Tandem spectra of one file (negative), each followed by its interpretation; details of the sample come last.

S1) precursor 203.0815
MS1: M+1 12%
59.0136 17
72.0087 43 C2H2NO2- (C9H9N lost)
74.0244 531 C2H4NO2- glycinate
116.0500 723 C8H6N- (*c1c[nH]c2ccccc12)
117.0536 36
129.0580 15
130.0657 15
130.0863 20
142.0655 206 C10H8N- (CH3NO2 lost)
143.0691 15
158.0605 28
158.1173 21
159.0921 217 C10H11N2- (CO2 lost)
160.0951 16
186.0552 56 C11H8NO2- (NH3 lost)
203.0815 999 C11H11N2O2- precursor
Call: [M-H]-, C11H12N2O2, NC(Cc1c[nH]c2ccccc12)C(=O)O, Tryptophan [level 2]. (Organoheterocyclic compounds / Indoles and derivatives). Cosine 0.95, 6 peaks. Eluted at 3.0 min. Energy setting: 30.

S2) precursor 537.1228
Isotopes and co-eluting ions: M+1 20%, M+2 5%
93.0342 27 C6H5O-
108.0212 47
109.0291 43 C6H5O2-
113.0241 17
137.0238 224 C7H5O3-
152.0108 568 C7H4O4-•
153.0172 40
163.0392 25 C9H7O3-
165.0552 14
195.0657 14
223.0607 20
241.0701 17
245.0924 14
285.0664 14
399.0912 435 C17H19O11- (C7H6O3 lost)
400.0942 42
417.1018 402 C17H21O12- (C7H4O2 lost)
418.1051 42
537.1221 999 C24H25O14- precursor
Call: Composition C24H25O14-; not identified further. Eluted at 3.0 min. Energy setting: 30.

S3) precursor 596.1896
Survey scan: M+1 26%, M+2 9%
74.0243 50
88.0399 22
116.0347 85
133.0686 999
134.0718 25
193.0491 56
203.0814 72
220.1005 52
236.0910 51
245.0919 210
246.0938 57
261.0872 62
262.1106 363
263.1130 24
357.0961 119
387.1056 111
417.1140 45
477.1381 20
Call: No confident match or formula. Eluted at 3.0 min. Energy setting: 30.

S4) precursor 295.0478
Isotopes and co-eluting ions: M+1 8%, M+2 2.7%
96.9596 999 HO4S- (C10H14O4 lost)
171.1020 46 C9H15O3- (CO5S lost)
215.0915 120 C10H15O5- (SO3 lost)
295.0477 298 C10H15O8S- precursor
Call: Ion C10H15O8S-, likely [M-H]- of C10H16O8S; structure open. Eluted at 3.0 min. Energy setting: 30.

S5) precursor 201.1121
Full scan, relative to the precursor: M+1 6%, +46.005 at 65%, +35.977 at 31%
57.0343 44 C3H5O- (C7H12O3 lost)
58.0296 353
59.0135 30 C2H3O2- (C8H14O2 lost)
72.0452 17
72.9928 56 C2HO3- (C8H16O lost)
81.0708 26 C6H9- (C4H8O4 lost)
87.0449 13
111.0812 15
125.0969 15
127.1123 40 C8H15O- (C2H2O3 lost)
130.0661 21
130.0866 56
137.0966 36 C9H13O- (CH2O2 + H2O lost)
155.1071 385 C9H15O2- (CH2O2 lost)
156.1024 14
156.1109 21
158.1180 59
159.1025 14
165.0914 15
183.1028 133 C10H15O3- (H2O lost)
199.0963 12
201.1134 999 C10H17O4- precursor
Call: Composition C10H17O4-; not identified further. Eluted at 3.0 min. Energy setting: 30.

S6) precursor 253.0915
59.0136 813 C2H3O2- (C7H14O6 lost)
87.0084 345 C3H3O3- (C6H14O5 lost)
103.0032 381 C3H3O4- (C6H14O4 lost)
121.0290 999 C7H5O2- (C2H12O6 lost)
122.0324 47
130.9980 188 C4H3O5- (C5H14O3 lost)
136.0397 28
137.0238 255 C7H5O3- (C2H12O5 lost)
165.0908 29
191.1070 31
193.0695 21
209.1176 30
Call: Composition C9H17O8-; not identified further. Eluted at 3.0 min. Energy setting: 30.

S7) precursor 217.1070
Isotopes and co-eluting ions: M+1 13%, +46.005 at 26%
59.0136 290 C2H3O2- (C8H14O3 lost)
155.1071 323 C9H15O2- (CH2O3 lost)
156.1103 21
157.0862 999 C8H13O3- (C2H4O2 lost)
158.0896 54
199.0968 97 C10H15O4- (H2O lost)
217.1069 479 C10H17O5- precursor
Call: Composition C10H17O5-; not identified further. Eluted at 3.0 min. Energy setting: 30.

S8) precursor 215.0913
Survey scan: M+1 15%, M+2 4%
57.0342 14
58.0296 15
59.0136 41 C2H3O2- (C8H12O3 lost)
86.0244 32
92.0502 13
116.0500 51
123.0813 12
125.0966 338 C8H13O- (C2H2O4 lost)
126.0998 18
130.0866 52
153.0914 306 C9H13O2- (CH2O3 lost)
154.0951 19
169.0864 64 C9H13O3- (CH2O2 lost)
170.1181 16
171.1022 420 C9H15O3- (CO2 lost)
172.1056 31
173.0711 97
179.1069 11
197.0810 473 C10H13O4- (H2O lost)
197.1184 21
198.0846 33
215.0913 999 C10H15O5- precursor
Call: Composition C10H15O5-; not identified further. Eluted at 3.0 min. Energy setting: 30.

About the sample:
Organism or sample type: Medicago sativa (alfalfa silage)
Instrument: Thermo Orbitrap Exploris 120
Method: negative mode
Material: alfalfa silage
Treatment: no inoculation (water spray control)
Sample: factor: No inoculation; sample source: CK Silage; chromatography: Reversed phase; Phenomenex Kinetex HILIC (50 x 2.1 mm, 2.6 μm)
Dataset: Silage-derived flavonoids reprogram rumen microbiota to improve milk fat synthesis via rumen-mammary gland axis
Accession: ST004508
